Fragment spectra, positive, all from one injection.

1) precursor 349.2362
#1 67.0542 992 C5H7+
#2 69.0698 965 C5H9+
#3 81.0697 4692 C6H9+
#4 85.0646 1910 C5H9O+
#5 93.0697 1251 C7H9+
#6 95.0489 2393 C6H7O+
#7 95.0852 3186 C7H11+
#8 99.0802 1748 C6H11O+
#9 107.0852 1606 C8H11+
#10 109.1009 3301 C8H13+
#11 119.0852 1198 C9H11+
#12 121.1008 1206 C9H13+
#13 123.0436 3987 C7H7O2+
#14 135.1164 1343 C10H15+
#15 141.0542 2864 C7H9O3+
#16 185.0957 1727 C13H13O+ (C8H20O3 lost)
#17 203.1060 2108 C13H15O2+ (C8H18O2 lost)
#18 209.1893 2671 C14H25O+ (C7H8O3 lost)
#19 213.1267 1105
#20 221.1163 4541 C13H17O3+ (C8H16O lost)
#21 225.1268 1011
#22 251.1630 1426 C15H23O3+ (C6H10O lost)
#23 295.2047 1338 C21H27O+ (3 H2O lost)
#24 304.2261 1918
#25 313.2151 2954 C21H29O2+ (2 H2O lost)
#26 331.2255 3650 C21H31O3+ (H2O lost)
#27 332.2235 1075
#28 349.2364 10000 C21H33O4+ (precursor)
Call: Ion formula C21H33O4+; adduct and structure open. Class: Prenol lipids. Retention 332 s.

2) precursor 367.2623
#1 81.0696 789 C6H9+
#2 93.0696 567 C7H9+
#3 95.0852 934 C7H11+
#4 105.0696 440 C8H9+
#5 107.0852 789 C8H11+
#6 109.1008 681 C8H13+
#7 119.0852 681 C9H11+
#8 121.1008 769 C9H13+
#9 133.1008 571 C10H13+
#10 135.1164 499 C10H15+
#11 145.1007 508 C11H13+
#12 147.1163 471 C11H15+
#13 157.1006 380 C12H13+
#14 159.1163 622 C12H15+
#15 161.1319 408 C12H17+
#16 171.1162 366 C13H15+ (C12H20O2 lost)
#17 173.1319 430 C13H17+ (C12H18O2 lost)
#18 185.1319 433 C14H17+ (C11H18O2 lost)
#19 187.1475 417 C14H19+ (C11H16O2 lost)
#20 199.1475 424 C15H19+ (C10H16O2 lost)
#21 213.1271 359 C15H17O+ (C10H18O lost)
#22 213.1628 493 C16H21+ (C9H14O2 lost)
#23 231.1372 477 C15H19O2+ (C10H16 lost)
#24 267.2102 340 C20H27+ (C5H8O2 lost)
#25 321.2560 369 C24H33+ (CH2O2 lost)
#26 339.2667 387 C24H35O+ (CO lost)
#27 349.2522 1649 C25H33O+ (H2O lost)
#28 367.2616 10000 C25H35O2+ (precursor)
Call: Ion formula C25H35O2+; adduct and structure open. Class: Prenol lipids. Retention 334 s.

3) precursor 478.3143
#1 69.0698 1882 C5H9+
#2 81.0697 3086 C6H9+
#3 93.0696 2991 C7H9+
#4 95.0853 4172 C7H11+
#5 105.0696 2112 C8H9+
#6 107.0852 5396 C8H11+
#7 109.1009 2964 C8H13+
#8 119.0853 2986 C9H11+
#9 121.1008 3855 C9H13+
#10 133.1008 3418 C10H13+
#11 135.1165 4746 C10H15+
#12 145.1008 2292 C11H13+
#13 147.1164 3555 C11H15+
#14 149.1322 1746 C11H17+
#15 157.1006 1771 C12H13+
#16 159.1164 3748 C12H15+
#17 161.1320 2881 C12H17+
#18 173.1320 1947 C13H17+
#19 187.1114 1737 C13H15O+
#20 187.1476 1708 C14H19+
#21 199.1476 1721 C15H19+
#22 214.1071 3040 C10H16NO4+
#23 229.1219 1743 C15H17O2+
#24 347.2358 3938 C25H31O+ (C2H13NO5 lost)
#25 365.2463 8115 C25H33O2+ (C2H11NO4 lost)
#26 383.2570 10000 C25H35O3+ (C2H9NO3 lost)
#27 384.2602 1897
#28 437.2289 1930
Call: Ion formula C27H44NO6+; adduct and structure open. Retention 323 s.

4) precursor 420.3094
#1 81.0697 582 C6H9+
#2 88.0391 10000 C3H6NO2+
#3 93.0696 366
#4 95.0853 586 C7H11+
#5 98.0962 1071 C6H12N+
#6 105.0696 283
#7 107.0852 508 C8H11+
#8 109.1009 361
#9 116.1067 697 C6H14NO+
#10 119.0853 404 C9H11+
#11 121.1008 611 C9H13+
#12 123.1165 272
#13 133.1008 289
#14 135.1165 297
#15 144.1015 6777 C7H14NO2+
#16 145.1018 402
#17 147.1163 318
#18 159.1164 471 C12H15+
#19 161.1320 546 C12H17+
#20 163.1477 579 C12H19+
#21 177.0885 275
#22 187.1480 281
#23 205.1217 462 C13H17O2+
#24 217.1943 303
#25 374.3036 358
#26 383.2567 312
#27 401.2668 266
#28 420.3132 3291 C25H42NO4+ (precursor)
Call: Ion formula C25H42NO4+; adduct and structure open. Retention 329 s.

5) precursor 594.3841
#1 58.0653 1230 C3H8N+
#2 70.0650 1066 C4H8N+
#3 86.0598 812 C4H8NO+
#4 86.0961 769 C5H12N+
#5 100.1118 5488 C6H14N+
#6 114.0546 4033 C5H8NO2+
#7 143.0811 1176 C6H11N2O2+
#8 157.0967 2095 C7H13N2O2+
#9 166.1222 831 C10H16NO+
#10 175.1072 735 C7H15N2O3+
#11 184.1326 838 C10H18NO2+
#12 186.1119 831 C9H16NO3+
#13 194.1170 10000 C11H16NO2+
#14 199.1434 1172 C10H19N2O2+
#15 211.1434 1605 C11H19N2O2+
#16 212.1275 2673 C11H18NO3+
#17 224.1638 786 C13H22NO2+
#18 255.1694 1276 C13H23N2O3+
#19 271.1643 886 C13H23N2O4+
#20 283.1643 1334 C14H23N2O4+
#21 368.2534 3018 C19H34N3O4+
#22 396.2480 1334 C20H34N3O5+ (C10H18N2O2 lost)
#23 439.2899 4460 C22H39N4O5+ (C8H13NO2 lost)
#24 453.3056 3645 C23H41N4O5+ (C7H11NO2 lost)
#25 467.2849 2244 C23H39N4O6+ (C7H13NO lost)
#26 481.3002 3596 C24H41N4O6+ (C6H11NO lost)
#27 566.3892 3240 C29H52N5O6+ (CO lost)
#28 594.3841 6753 C30H52N5O7+ (precursor)
Call: C30H52N5O7+; most likely C30H51N5O7 as [M+H]+. No structure assigned. Class: Peptidomimetics. Retention 337 s.
Candidates for C30H51N5O7 [M+H]+, with the chance of each: Destruxin B, CCC(C)C1N=C(O)C2CCCN2C(=O)C(CC(C)C)OC(=O)CCN=C(O)C(C)N(C)C(=O)C(C(C)C)N(C)C1=O (10%); Bursaphelocide-B, CCC(C)C1N=C(O)C2CCCN2C(=O)C(C(C)CC)OC(=O)CCN=C(O)C(C)N(C)C(=O)C(C(C)C)N(C)C1=O (5%); none of these (85%)

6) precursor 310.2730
#1 57.0700 143
#2 70.0650 778 C4H8N+
#3 81.0696 126
#4 95.0853 124
#5 96.0805 200
#6 98.0598 103
#7 112.0753 152
#8 113.0832 417
#9 126.0910 135
#10 130.0858 174
#11 209.1166 1032
#12 237.1115 1036
#13 255.1219 231
#14 260.2369 263
#15 278.2469 743 C18H32NO+ (CH4O lost)
#16 292.2626 8872 C19H34NO+ (H2O lost)
#17 293.1739 106
#18 293.2102 186
#19 293.2659 1111
#20 310.2731 10000 C19H36NO2+ (precursor)
Call: Ion formula C19H36NO2+; adduct and structure open. Retention 326 s.

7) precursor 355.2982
#1 69.0698 943 C5H9+
#2 81.0697 2842 C6H9+
#3 93.0697 1086 C7H9+
#4 95.0853 3201 C7H11+
#5 105.0696 956 C8H9+
#6 107.0853 1910 C8H11+
#7 109.1009 2262 C8H13+
#8 119.0854 1312 C9H11+
#9 121.0645 10000 C8H9O+
#10 121.1008 1836 C9H13+
#11 123.1165 1469 C9H15+
#12 133.1009 1337 C10H13+
#13 135.1165 1501 C10H15+
#14 136.0754 1641
#15 137.0958 1231 C9H13O+
#16 145.1007 1157 C11H13+
#17 147.1164 1293 C11H15+
#18 149.1320 1494 C11H17+
#19 159.1164 1368 C12H15+ (C13H24O lost)
#20 161.1321 1201 C12H17+ (C13H22O lost)
#21 164.1065 3838
#22 173.1319 967 C13H17+ (C12H22O lost)
#23 297.2567 1390 C22H33+ (C3H6O lost)
#24 325.0330 1250
#25 327.1693 1093
#26 337.2885 1265 C25H37+ (H2O lost)
#27 340.0564 1748
#28 355.2989 8228 C25H39O+ (precursor)
Call: Ion formula C25H39O+; adduct and structure open. Retention 329 s.

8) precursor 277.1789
#1 71.0490 681 C4H7O+
#2 91.0539 970 C7H7+ (C10H18O3 lost)
#3 105.0696 1256 C8H9+ (C9H16O3 lost)
#4 117.0694 1109 C9H9+ (C8H16O3 lost)
#5 119.0852 1064 C9H11+ (C8H14O3 lost)
#6 135.0436 614 C8H7O2+ (C9H18O lost)
#7 145.1007 10000 C11H13+ (C6H12O3 lost)
#8 146.1040 641
#9 149.0592 933 C9H9O2+ (C8H16O lost)
#10 157.1007 976 C12H13+ (C5H12O3 lost)
#11 159.1163 8398 C12H15+ (C5H10O3 lost)
#12 160.1197 586
#13 161.0955 1154 C11H13O+ (C6H12O2 lost)
#14 161.1319 550 C12H17+ (C5H8O3 lost)
#15 171.1162 821 C13H15+ (C4H10O3 lost)
#16 173.1319 1041 C13H17+ (C4H8O3 lost)
#17 187.1112 6572 C13H15O+ (C4H10O2 lost)
#18 187.1469 934 C14H19+ (C3H6O3 lost)
#19 188.1145 542
#20 189.1631 944 C14H21+ (C3H4O3 lost)
#21 205.1217 1826 C13H17O2+ (C4H8O lost)
#22 213.1631 2185 C16H21+ (CH2O2 + H2O lost)
#23 217.1580 711 C15H21O+ (C2H4O2 lost)
#24 231.1736 8213 C16H23O+ (CH2O2 lost)
#25 232.1769 833
#26 241.1579 1132 C17H21O+ (2 H2O lost)
#27 259.1685 4285 C17H23O2+ (H2O lost)
#28 277.1789 6260 C17H25O3+ (precursor)
Call: Ion formula C17H25O3+; adduct and structure open. Retention 333 s.

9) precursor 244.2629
#1 57.0700 1024 C4H9+ (C11H25NO lost)
#2 62.0601 2094 C2H8NO+ (C13H26 lost)
#3 70.0649 56
#4 71.0854 906 C5H11+ (C10H23NO lost)
#5 81.0697 53
#6 85.1009 533 C6H13+ (C9H21NO lost)
#7 107.0853 53
#8 120.0803 55
#9 171.1163 77
#10 187.1474 50
#11 226.2521 59
#12 244.2628 10000 C15H34NO+ (precursor)
Call: C15H34NO+; most likely C15H33NO as [M+H]+. No structure assigned. Retention 330 s.
Candidates for C15H33NO [M+H]+, with the chance of each: 2-(tridecan-2-ylamino)ethanol, CCCCCCCCCCCC(C)NCCO (16%); none of these (84%)

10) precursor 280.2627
#1 70.0651 7461 C4H8N+
#2 71.0683 177
#3 81.0697 101
#4 95.0853 87
#5 262.2522 212
#6 280.2623 10000 C18H34NO+ (precursor)
Call: Ion formula C18H34NO+; adduct and structure open. Retention 340 s.

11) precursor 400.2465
#1 79.0541 1107 C6H7+
#2 81.0697 2236 C6H9+
#3 84.0442 1497 C4H6NO+
#4 93.0696 1652 C7H9+
#5 95.0853 2136 C7H11+
#6 105.0696 2703 C8H9+
#7 107.0852 2815 C8H11+
#8 109.1009 1448 C8H13+
#9 119.0852 1504 C9H11+
#10 121.1008 1689 C9H13+
#11 131.0852 1035 C10H11+
#12 133.1008 1312 C10H13+
#13 135.1165 970
#14 145.1008 3623 C11H13+
#15 147.1165 1116 C11H15+
#16 149.1321 1234
#17 159.1163 1948 C12H15+
#18 161.1320 1339 C12H17+
#19 173.1320 1115 C13H17+
#20 177.0517 3179
#21 178.0857 1641 C10H12NO2+
#22 188.0549 1302
#23 196.0963 4138 C10H14NO3+
#24 201.1632 10000 C15H21+ (C9H13NO4 lost)
#25 202.1665 1022
#26 245.1508 2842
#27 382.2366 2152 C24H32NO3+ (H2O lost)
#28 400.2469 2656 C24H34NO4+ (precursor)
Call: Formula C24H33NO4, ion [M+H]+. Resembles Altersetin (CC=CC=CC1C=CC2CC(C)CCC2C1(C)C(O)=C1C(=O)C(C(C)O)N=C1O) but not peak for peak; possibly an isomer. The isomer CC=CC=CC1C=CC2CC(C)CCC2C1(C)C(=O)c1c(O)[nH]c(C(C)O)c1O fits about as well. Retention 339 s.

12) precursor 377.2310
#1 81.0697 2654 C6H9+
#2 95.0489 6367 C6H7O+
#3 95.0852 3096 C7H11+
#4 107.0852 2478 C8H11+
#5 109.1009 1389 C8H13+
#6 119.0852 1633 C9H11+
#7 123.0436 10000 C7H7O2+
#8 125.0593 1749 C7H9O2+
#9 155.0698 4150 C8H11O3+
#10 161.1319 2473 C12H17+
#11 183.0800 1348 C13H11O+ (C9H22O4 lost)
#12 185.0957 1382 C13H13O+ (C9H20O4 lost)
#13 187.1476 1366 C14H19+ (C8H14O5 lost)
#14 201.0905 2180 C13H13O2+ (C9H20O3 lost)
#15 203.1425 1389 C14H19O+ (C8H14O4 lost)
#16 205.1581 3328 C14H21O+ (C8H12O4 lost)
#17 211.1111 2001
#18 223.1685 5327 C14H23O2+ (C8H10O3 lost)
#19 233.1161 1519 C14H17O3+ (C8H16O2 lost)
#20 235.1322 1686 C14H19O3+ (C8H14O2 lost)
#21 281.1889 2404 C20H25O+ (C2H8O4 lost)
#22 299.1993 2330 C20H27O2+ (C2H6O3 lost)
#23 309.1838 4153 C21H25O2+ (CH8O3 lost)
#24 327.1942 3965 C21H27O3+ (CH6O2 lost)
#25 341.2099 2308 C22H29O3+ (2 H2O lost)
#26 345.2048 2056 C21H29O4+ (CH4O lost)
#27 359.2205 4634 C22H31O4+ (H2O lost)
#28 377.2309 8657 C22H33O5+ (precursor)
Call: Ion formula C22H33O5+; adduct and structure open. Class: Prenol lipids. Retention 340 s.

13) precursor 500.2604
#1 93.0696 156 C7H9+
#2 99.0438 112 C5H7O2+
#3 147.1164 139 C11H15+
#4 153.0518 102 C6H10NaO3+
#5 175.0727 80 C9H12NaO2+
#6 207.0856 129 C8H15O6+
#7 208.0938 1296 C9H15NNaO3+
#8 236.0885 180 C10H15NNaO4+
#9 245.1507 133 C14H22NaO2+
#10 248.1375 129
#11 267.1731 118 C19H23O+
#12 271.1663 144 C16H24NaO2+
#13 278.0997 173 C12H17NNaO5+
#14 304.1588 84
#15 315.1554 248 C17H24NaO4+ (C9H15NO3 lost)
#16 329.1714 244 C18H26NaO4+ (C8H13NO3 lost)
#17 370.1612 404 C19H25NNaO5+ (C7H14O2 lost)
#18 373.1604 253 C19H26NaO6+ (C7H13NO lost)
#19 388.1718 1214 C19H27NNaO6+ (C7H12O lost)
#20 389.1754 116
#21 439.2439 214 C25H36NaO5+ (CH3NO2 lost)
#22 440.2471 113
#23 441.2177 262
#24 459.2727 284
#25 481.2464 145
#26 482.2507 658 C26H37NNaO6+ (H2O lost)
#27 483.2615 181
#28 500.2617 10000 C26H39NNaO7+ (precursor)
Call: Ion formula C26H39NNaO7+; adduct and structure open. This ion alone may not settle the call. Retention 336 s.

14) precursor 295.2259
#1 67.0542 6680 C5H7+
#2 69.0698 3499 C5H9+
#3 79.0540 3101 C6H7+
#4 81.0697 7856 C6H9+
#5 83.0853 2213 C6H11+
#6 91.0540 2009 C7H7+
#7 93.0697 7925 C7H9+
#8 95.0853 5586 C7H11+
#9 97.0646 1718 C6H9O+ (C12H22O2 lost)
#10 105.0697 2798 C8H9+ (C10H22O3 lost)
#11 107.0853 4163 C8H11+ (C10H20O3 lost)
#12 109.1009 3765 C8H13+ (C10H18O3 lost)
#13 119.0852 3455 C9H11+ (C9H20O3 lost)
#14 121.1008 4604 C9H13+ (C9H18O3 lost)
#15 123.1165 2864 C9H15+ (C9H16O3 lost)
#16 131.0851 1649 C10H11+ (C8H20O3 lost)
#17 133.1008 4133 C10H13+ (C8H18O3 lost)
#18 135.1165 2668 C10H15+ (C8H16O3 lost)
#19 147.1165 3445 C11H15+ (C7H16O3 lost)
#20 149.1320 2568 C11H17+ (C7H14O3 lost)
#21 161.1321 1655 C12H17+ (C6H14O3 lost)
#22 163.1476 2064 C12H19+ (C6H12O3 lost)
#23 171.1162 1849
#24 207.1375 2179 C13H19O2+ (C5H12O lost)
#25 217.1945 3096 C16H25+ (C2H6O3 lost)
#26 241.1943 2040 C18H25+ (3 H2O lost)
#27 259.2050 2554 C18H27O+ (2 H2O lost)
#28 277.2155 10000 C18H29O2+ (H2O lost)
Call: Ion formula C18H31O3+; adduct and structure open. Retention 324 s.

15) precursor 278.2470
#1 67.0542 122
#2 70.0650 5786 C4H8N+
#3 71.0683 145
#4 79.0539 69
#5 81.0697 177
#6 93.0697 143
#7 95.0853 114
#8 96.0807 58
#9 107.0852 75
#10 109.1009 86
#11 121.1008 97
#12 123.1164 68
#13 133.1010 74
#14 147.1162 85
#15 217.1947 84
#16 218.1973 67
#17 260.2078 66
#18 260.2368 84
#19 278.2469 10000 C18H32NO+ (precursor)
Call: Ion formula C18H32NO+; adduct and structure open. Retention 324 s.

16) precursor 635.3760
#1 69.0334 1011 C4H5O+
#2 81.0333 1015 C5H5O+
#3 81.0697 665 C6H9+
#4 85.0282 1344 C4H5O2+
#5 85.0646 914 C5H9O+
#6 97.0282 737 C5H5O2+
#7 107.0853 801 C8H11+
#8 109.0281 2223 C6H5O2+
#9 109.1009 927 C8H13+
#10 113.0594 810 C6H9O2+
#11 121.1008 983 C9H13+
#12 127.0387 2568 C6H7O3+
#13 133.1009 869 C10H13+
#14 143.0853 558 C11H11+
#15 145.0492 677 C6H9O4+
#16 145.1008 735 C11H13+
#17 147.1165 1362 C11H15+
#18 157.1008 2739 C12H13+
#19 159.1164 1160 C12H15+
#20 187.0596 2861 C8H11O5+
#21 197.1322 560 C15H17+
#22 205.0701 1266 C8H13O6+
#23 253.1944 10000 C19H25+
#24 254.1979 1021
#25 271.2049 2217 C19H27O+
#26 475.2676 1543 C27H39O7+ (C8H16O3 lost)
#27 559.3234 612 C32H47O8+ (C3H8O2 lost)
#28 617.3662 1957 C35H53O9+ (H2O lost)
Call: C35H55O10+; most likely C35H54O10 as [M+H]+. No structure assigned. Class: Steroids and steroid derivatives. Retention 340 s.

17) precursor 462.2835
#1 81.0697 471 C6H9+
#2 95.0852 800 C7H11+
#3 97.0645 886 C6H9O+
#4 107.0852 483 C8H11+
#5 109.0645 629 C7H9O+
#6 109.1009 571 C8H13+
#7 111.0801 2306 C7H11O+
#8 119.0852 732 C9H11+
#9 121.1008 625 C9H13+
#10 137.0593 1639 C8H9O2+
#11 159.1163 625 C12H15+
#12 170.1170 5410 C9H16NO2+
#13 182.1171 995 C10H16NO2+
#14 196.0961 833 C10H14NO3+
#15 213.1631 1718 C16H21+
#16 214.1067 10000 C10H16NO4+
#17 215.1102 677
#18 229.1579 549 C16H21O+
#19 231.1737 2015 C16H23O+
#20 239.1423 550 C17H19O+
#21 257.1529 852 C17H21O2+
#22 306.1689 4036 C17H24NO4+ (C9H16O2 lost)
#23 324.1791 1610 C17H26NO5+ (C9H14O lost)
#24 398.2672 580 C25H36NO3+ (CH2O2 + H2O lost)
#25 408.2521 1758 C26H34NO3+ (3 H2O lost)
#26 426.2625 1720 C26H36NO4+ (2 H2O lost)
#27 444.2732 1180 C26H38NO5+ (H2O lost)
#28 462.2836 1975 C26H40NO6+ (precursor)
Call: Ion formula C26H40NO6+; adduct and structure open. Retention 342 s.

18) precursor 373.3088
#1 69.0698 3000 C5H9+
#2 81.0697 7549 C6H9+
#3 83.0853 1761 C6H11+
#4 93.0697 2832 C7H9+
#5 95.0853 8901 C7H11+
#6 97.1009 1909 C7H13+
#7 105.0696 2075 C8H9+
#8 107.0852 5493 C8H11+
#9 109.1009 7832 C8H13+
#10 119.0852 3179 C9H11+
#11 121.1008 4741 C9H13+
#12 123.1165 5488 C9H15+
#13 133.1008 3496 C10H13+
#14 135.1165 4851 C10H15+
#15 145.1007 2764 C11H13+
#16 147.1164 3391 C11H15+
#17 149.1321 3635 C11H17+
#18 159.1163 2891 C12H15+
#19 161.1320 3220 C12H17+
#20 163.1477 2412 C12H19+
#21 173.1320 2269 C13H17+
#22 175.1477 1888 C13H19+ (C12H22O2 lost)
#23 187.1477 2037 C14H19+ (C11H22O2 lost)
#24 189.1633 1682 C14H21+ (C11H20O2 lost)
#25 201.1631 1874 C15H21+ (C10H20O2 lost)
#26 337.2880 1753 C25H37+ (2 H2O lost)
#27 355.2984 9248 C25H39O+ (H2O lost)
#28 373.3091 10000 C25H41O2+ (precursor)
Call: Ion formula C25H41O2+; adduct and structure open. Retention 330 s.

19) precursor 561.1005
#1 193.0491 536 C10H9O4+
#2 203.0334 605 C11H7O4+
#3 217.0488 609 C12H9O4+
#4 245.0437 1674 C13H9O5+
#5 271.0594 809 C15H11O5+
#6 273.0385 2756 C14H9O6+
#7 285.0383 1432 C15H9O6+
#8 325.0335 1242 C17H9O7+
#9 438.0708 538
#10 451.0809 845 C27H15O7+ (C2H6O5 lost)
#11 453.0966 879 C27H17O7+ (C2H4O5 lost)
#12 457.0907 526 C26H17O8+ (C3H4O4 lost)
#13 469.0909 1344 C27H17O8+ (C2H4O4 lost)
#14 471.1056 811 C27H19O8+ (C2H2O4 lost)
#15 475.1010 558 C26H19O9+ (C3H2O3 lost)
#16 479.0760 802 C28H15O8+ (CH6O4 lost)
#17 481.0902 3823 C28H17O8+ (CH4O4 lost)
#18 482.0655 733
#19 487.1007 559 C27H19O9+ (C2H2O3 lost)
#20 497.0852 5439 C28H17O9+ (CH2O2 + H2O lost)
#21 498.0889 887
#22 499.1010 2407 C28H19O9+ (CH2O3 lost)
#23 507.0691 578 C29H15O9+ (3 H2O lost)
#24 515.0958 1882 C28H19O10+ (CH2O2 lost)
#25 525.0800 2388 C29H17O10+ (2 H2O lost)
#26 543.0906 6118 C29H19O11+ (H2O lost)
#27 544.0938 948
#28 561.1005 10000 C29H21O12+ (precursor)
Call: Ion formula C29H21O12+; adduct and structure open. Retention 339 s.

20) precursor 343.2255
#1 67.0542 1702 C5H7+
#2 81.0697 1490 C6H9+
#3 95.0489 3936 C6H7O+
#4 95.0853 1144 C7H11+
#5 105.0696 1294 C8H9+
#6 107.0853 1678 C8H11+
#7 109.1009 10000 C8H13+
#8 119.0853 1487 C9H11+
#9 123.0437 4026 C7H7O2+
#10 125.0594 1049 C7H9O2+
#11 133.1008 1661 C10H13+
#12 145.1008 1794 C11H13+ (C11H18O3 lost)
#13 147.1164 2253 C11H15+ (C11H16O3 lost)
#14 155.0698 3176 C8H11O3+ (C14H20 lost)
#15 157.1008 1194 C12H13+ (C10H18O3 lost)
#16 175.1114 1215 C12H15O+ (C10H16O2 lost)
#17 187.1476 1725 C14H19+ (C8H12O3 lost)
#18 188.1553 1274 C14H20+•
#19 189.1633 2390 C14H21+ (C8H10O3 lost)
#20 203.1060 1278 C13H15O2+ (C9H16O lost)
#21 235.1319 2291 C14H19O3+ (C8H12 lost)
#22 255.1372 967 C17H19O2+ (C5H12O lost)
#23 261.1477 1111 C16H21O3+ (C6H10 lost)
#24 287.1635 1365 C18H23O3+ (C4H8 lost)
#25 293.1887 1293 C21H25O+ (CH6O2 lost)
#26 311.1992 1203 C21H27O2+ (CH4O lost)
#27 325.2149 1281 C22H29O2+ (H2O lost)
#28 343.2258 4871 C22H31O3+ (precursor)
Call: Ion formula C22H31O3+; adduct and structure open. Class: Prenol lipids. Retention 339 s.

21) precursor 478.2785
#1 81.0697 1426 C6H9+
#2 95.0853 2034 C7H11+
#3 107.0852 1562 C8H11+
#4 119.0852 1395 C9H11+
#5 121.1008 1464 C9H13+
#6 133.1008 1920 C10H13+
#7 147.1163 1738 C11H15+
#8 157.1008 2067 C12H13+
#9 159.1163 2542 C12H15+
#10 161.0956 1810 C11H13O+
#11 163.0747 1891 C10H11O2+
#12 171.1164 1671 C13H15+
#13 175.1113 1731 C12H15O+
#14 185.0956 1533 C13H13O+
#15 186.1120 10000 C9H16NO3+
#16 187.1476 2399 C14H19+
#17 199.1112 2695 C14H15O+
#18 203.1060 2197 C13H15O2+
#19 214.1070 2451 C10H16NO4+
#20 215.1425 2078 C15H19O+
#21 221.1160 2089 C13H17O3+
#22 229.1579 4077 C16H21O+
#23 233.1529 1541 C15H21O2+
#24 239.1428 1643 C17H19O+
#25 257.1529 5156 C17H21O2+
#26 275.1634 1825 C17H23O3+
#27 437.2288 4426
#28 460.2678 2429 C26H38NO6+ (H2O lost)
Call: Ion formula C26H40NO7+; adduct and structure open. Retention 328 s.
Candidates for C26H39NO7 [M+H]+, with the chance of each: CC(=CC(C)C(=O)CCCC1CC(=O)NC(=O)C1)C1OC(=O)C=CCCCCC(O)C(O)C1C (in silico) (5%); CC(=CC(C)C(=O)CCCC1CC(=O)NC(=O)C1)C(O)C(C)C(O)CC=CCCC=CC(=O)O (4%); CC(=CC(C)CCC=CCCC=CC(=O)O)C(O)C(C)C(=O)CC(O)CC1CC(=O)NC(=O)C1 (4%); none of these (87%)

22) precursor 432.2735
#1 69.0334 745 C4H5O+
#2 81.0697 1087 C6H9+
#3 91.0540 775 C7H7+
#4 93.0697 852 C7H9+
#5 95.0853 870 C7H11+
#6 105.0697 1224 C8H9+
#7 107.0852 1584 C8H11+
#8 109.1009 1130 C8H13+
#9 119.0852 10000 C9H11+
#10 120.0885 716
#11 121.1008 828 C9H13+
#12 135.0801 3467 C9H11O+
#13 145.1008 751 C11H13+
#14 147.1164 1321 C11H15+
#15 154.0858 1353 C8H12NO2+
#16 159.1164 762 C12H15+
#17 161.1320 3040 C12H17+
#18 168.1014 833 C9H14NO2+
#19 180.1015 1409 C10H14NO2+
#20 189.1270 768 C13H17O+
#21 198.1121 2280 C10H16NO3+
#22 214.1067 1041 C10H16NO4+
#23 217.1579 1144 C15H21O+
#24 271.2047 930 C19H27O+ (C6H11NO4 lost)
#25 285.1841 1025 C19H25O2+ (C6H13NO3 lost)
#26 396.2540 1550
#27 413.2888 919
#28 414.2637 1997 C25H36NO4+ (H2O lost)
Call: C25H38NO5+; most likely C25H37NO5 as [M+H]+. No structure assigned. Retention 331 s.

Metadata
Sample origin: Alternaria
MS platform: Q Exactive
Sample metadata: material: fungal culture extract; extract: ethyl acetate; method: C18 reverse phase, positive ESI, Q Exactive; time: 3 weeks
Dataset: Chemical and Genetic Fungal Diversity
Keywords: LCMS, ALTERNARIA
